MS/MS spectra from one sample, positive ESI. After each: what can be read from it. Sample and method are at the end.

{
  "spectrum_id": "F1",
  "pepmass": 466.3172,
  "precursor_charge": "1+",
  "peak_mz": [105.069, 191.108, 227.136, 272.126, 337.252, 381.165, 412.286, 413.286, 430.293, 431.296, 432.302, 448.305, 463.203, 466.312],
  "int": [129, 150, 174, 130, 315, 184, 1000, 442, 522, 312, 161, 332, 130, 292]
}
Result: The ion is C26H44NO6+. Likely class: Steroids and steroid derivatives. It comes off at 177 s.
Fragment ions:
  466.312 C26H44NO6+ precursor
  448.305 C26H42NO5+ (H2O lost)
  430.293 C26H40NO4+ (2 H2O lost)
  413.286 C23H41O6+ (C3H3N lost)
  412.286 C26H38NO3+ (3 H2O lost)
  337.252 C24H33O+
  191.108 C12H15O2+
  105.069 C8H9+

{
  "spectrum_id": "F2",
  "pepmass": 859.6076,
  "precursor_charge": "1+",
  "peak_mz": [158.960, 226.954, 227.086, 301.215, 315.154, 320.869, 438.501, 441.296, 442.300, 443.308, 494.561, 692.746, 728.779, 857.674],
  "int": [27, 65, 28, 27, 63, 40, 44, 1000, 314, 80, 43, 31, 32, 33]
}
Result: The ion is C52H84NaO8+. Likely class: Benzene and substituted derivatives. It comes off at 633 s.
Fragment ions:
  443.308 C26H44NaO4+
  315.154 C17H24NaO4+

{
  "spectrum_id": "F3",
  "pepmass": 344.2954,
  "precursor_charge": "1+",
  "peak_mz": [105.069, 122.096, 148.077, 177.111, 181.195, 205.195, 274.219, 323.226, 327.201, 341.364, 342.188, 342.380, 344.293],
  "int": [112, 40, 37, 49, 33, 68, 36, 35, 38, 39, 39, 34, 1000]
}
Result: The ion is C23H38NO+. Likely class: Fatty Acyls. It comes off at 507 s.
Possible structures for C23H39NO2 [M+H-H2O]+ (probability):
  8-hydroxy-N-(2-phenylethyl)pentadecanamide, CCCCCCCC(O)CCCCCCC(=O)NCCc1ccccc1 0.15
  CCCCCCCCCCCCC(O)CC(=O)NCCc1ccccc1 (in silico) 0.14
  none of these 0.71
Fragment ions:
  344.293 C23H38NO+ precursor
  274.219 C18H28NO+ (C5H10 lost)
  205.195 C15H25+
  181.195 C13H25+
  148.077 C9H10NO+
  122.096 C8H12N+
  105.069 C8H9+

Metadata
Species: Cyanobacteria
MS platform: maXis
Preparation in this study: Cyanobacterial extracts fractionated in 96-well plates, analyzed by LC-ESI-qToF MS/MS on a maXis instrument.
Method: LC-ESI-qToF MS/MS, maXis
Dataset: Cyanobacteria
